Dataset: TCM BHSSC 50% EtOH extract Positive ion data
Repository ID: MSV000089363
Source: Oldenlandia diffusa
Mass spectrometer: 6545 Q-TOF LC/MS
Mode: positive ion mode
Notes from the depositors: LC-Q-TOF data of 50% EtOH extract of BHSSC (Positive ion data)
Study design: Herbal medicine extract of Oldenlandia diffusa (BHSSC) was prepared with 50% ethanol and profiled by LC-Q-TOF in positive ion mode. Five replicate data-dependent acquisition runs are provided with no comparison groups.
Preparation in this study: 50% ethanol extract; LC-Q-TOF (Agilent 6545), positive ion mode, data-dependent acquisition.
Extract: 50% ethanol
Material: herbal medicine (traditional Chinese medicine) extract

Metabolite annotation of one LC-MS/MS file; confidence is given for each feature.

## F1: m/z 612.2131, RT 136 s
147.044 100 = C9H7O2+ | 175.038 52 = C10H7O3+ | 193.049 19 = C10H9O4+ |
119.049 17 = C8H7O+ | 235.060 13 | 165.054 6 = C9H9O3+ |
319.080 5 = C16H15O7+ | 127.039 4 = C6H7O3+ | 109.029 4 |
337.092 3 | 145.049 3 | 189.073 2 |
189.053 2
-> Likely formula C24H34O17 ([M+NH4]+, ion C24H38NO17+).

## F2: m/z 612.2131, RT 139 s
147.044 100 = C9H7O2+ | 175.038 49 = C10H7O3+ | 193.049 15 = C10H9O4+ |
119.048 12 = C8H7O+ | 235.059 11 = C12H11O5+ | 165.055 5 |
319.081 5 = C16H15O7+ | 109.029 4 = C6H5O2+ | 127.038 4 = C6H7O3+ |
337.090 4 | 123.044 4
-> Likely formula C24H34O17 ([M+NH4]+, ion C24H38NO17+).

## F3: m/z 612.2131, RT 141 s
147.044 100 = C9H7O2+ | 175.039 57 = C10H7O3+ | 193.049 26 = C10H9O4+ |
235.060 14 | 119.049 11 = C8H7O+ | 165.055 9 = C9H9O3+ |
319.082 9 | 145.048 7 = C6H9O4+ | 127.038 6 = C6H7O3+ |
123.045 5 | 337.091 3 | 109.027 2 |
291.084 2
-> Likely formula C24H34O17 ([M+NH4]+, ion C24H38NO17+).

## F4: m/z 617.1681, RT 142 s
617.166 100 = C24H34NaO17+ (precursor) | 275.052 52 = C12H12NaO6+ | 455.114 45 = C18H24NaO12+ |
437.105 36 = C18H22NaO11+ | 365.105 29 = C12H22NaO11+ | 203.051 24 = C6H12NaO6+ |
347.094 12 = C12H20NaO10+ | 349.087 11 = C15H18NaO8+ | 197.019 10 |
171.042 7 | 377.080 6 | 185.040 6 = C6H10NaO5+ |
419.092 6 = C18H20NaO10+ | 175.039 5 = C10H7O3+ | 557.149 5 = C24H29O15+ |
187.038 5 = C11H7O3+ | 208.062 4 | 121.061 4 = C6H10NaO+ |
188.071 3 | 131.049 3 = C9H7O+ | 103.053 3 = C8H7+ |
146.090 3 | 229.040 3 | 411.125 3 |
599.148 2 | 317.058 2 | 253.064 2 |
395.094 2 = C18H19O10+ | 247.061 2 | 158.059 2 |
293.065 2 = C14H13O7+ | 485.238 2 | 409.116 2 |
305.094 2 | 315.133 2 | 184.034 2
-> Likely formula C24H34O17 ([M+Na]+, ion C24H34NaO17+).

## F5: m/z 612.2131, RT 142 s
147.044 100 = C9H7O2+ | 175.039 54 = C10H7O3+ | 193.049 25 = C10H9O4+ |
119.048 12 = C8H7O+ | 235.060 8 = C12H11O5+ | 319.081 5 = C16H15O7+ |
337.092 5 | 127.038 4 | 123.043 3 |
109.028 3 | 137.059 2 | 165.054 2
-> Likely formula C24H34O17 ([M+NH4]+, ion C24H38NO17+).

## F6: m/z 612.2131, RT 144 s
147.044 100 = C9H7O2+ | 175.038 58 = C10H7O3+ | 193.049 26 = C10H9O4+ |
119.049 15 = C8H7O+ | 235.059 12 = C12H11O5+ | 165.055 6 |
319.079 6 = C16H15O7+ | 127.038 5 = C6H7O3+ | 337.090 5 |
109.029 3 | 145.050 2
-> Likely formula C24H34O17 ([M+NH4]+, ion C24H38NO17+). Likely class: Prenol lipids.

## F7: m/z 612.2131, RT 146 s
147.044 100 = C9H7O2+ | 175.038 62 = C10H7O3+ | 193.049 22 = C10H9O4+ |
235.059 19 = C12H11O5+ | 119.048 13 = C8H7O+ | 319.081 6 = C16H15O7+ |
145.048 5 = C6H9O4+ | 127.038 5 = C6H7O3+ | 337.088 4 |
109.029 4 | 162.074 3 | 123.044 3 |
165.054 3 | 137.059 3 | 149.060 2
-> Likely formula C24H34O17 ([M+NH4]+, ion C24H38NO17+).

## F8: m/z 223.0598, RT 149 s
117.033 100 = C8H5O+ | 145.027 38 = C9H5O2+ | 119.049 35 = C8H7O+ |
107.049 18 = C7H7O+ | 118.041 17 = C8H6O+• | 135.044 13 = C8H7O2+ |
118.060 12 | 163.036 11 | 105.032 7 = C7H5O+ |
177.053 7 = C10H9O3+ | 162.030 7 | 147.043 7 = C9H7O2+ |
109.028 5 = C6H5O2+ | 117.070 4 | 121.065 3 |
127.025 3 | 123.044 3 | 132.066 3 |
108.057 3 | 136.046 3 | 121.031 3 |
105.069 2 | 135.090 2
-> Likely formula C11H10O5 ([M+H]+, ion C11H11O5+).

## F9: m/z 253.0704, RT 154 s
119.048 100 = C8H7O+ | 147.043 18 = C9H7O2+ | 131.048 15 = C9H7O+ |
101.038 8 = C8H5+ | 175.037 8 = C10H7O3+ | 129.032 7 = C9H5O+ |
105.069 4 | 103.053 4 | 193.048 3 |
146.094 3 | 102.046 3 | 118.041 3 |
133.077 3 | 174.984 3
-> Likely formula C12H12O6 ([M+H]+, ion C12H13O6+).

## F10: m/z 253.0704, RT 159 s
119.048 100 = C8H7O+ | 131.047 15 | 147.043 11 = C9H7O2+ |
105.070 8 = C8H9+ | 103.054 8 = C8H7+ | 175.039 6 = C10H7O3+ |
129.034 6 | 118.042 4 | 102.047 4 |
137.058 3 | 134.035 3 | 134.092 3 |
104.108 2 | 101.037 2 | 106.071 2
-> Likely formula C12H12O6 ([M+H]+, ion C12H13O6+).

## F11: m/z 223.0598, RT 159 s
117.034 100 = C8H5O+ | 118.042 51 | 134.034 34 |
105.034 28 = C7H5O+ | 145.028 27 = C9H5O2+ | 135.043 24 = C8H7O2+ |
147.044 22 | 162.030 21 = C9H6O3+• | 103.053 21 = C8H7+ |
107.046 20 | 177.053 20 | 109.064 16 = C7H9O+ |
163.036 16 | 116.058 10 | 133.028 9 = C8H5O2+ |
150.028 8 | 135.114 8 | 108.053 8 |
165.014 6 | 115.052 6 | 131.050 4 |
181.088 4
-> Composition C11H11O5+; not identified further.
Ranked candidates for C11H10O5 [M+H]+: 4-(3-hydroxy-4-methoxyphenyl)-2-oxobut-3-enoic acid, COc1ccc(C=CC(=O)C(=O)O)cc1O, p=0.17 | not listed, p=0.83

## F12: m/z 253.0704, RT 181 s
119.048 100 = C8H7O+ | 147.044 77 = C9H7O2+ | 175.039 13 = C10H7O3+ |
118.040 10 | 109.064 8 = C7H9O+ | 129.032 8 = C9H5O+ |
103.053 5 = C8H7+ | 130.063 5 | 111.042 5 |
131.046 5 | 105.068 4 | 105.034 4 |
109.026 4 | 101.037 4 | 108.050 4 |
162.092 3 | 209.055 3 | 137.064 2
-> Likely formula C12H12O6 ([M+H]+, ion C12H13O6+).
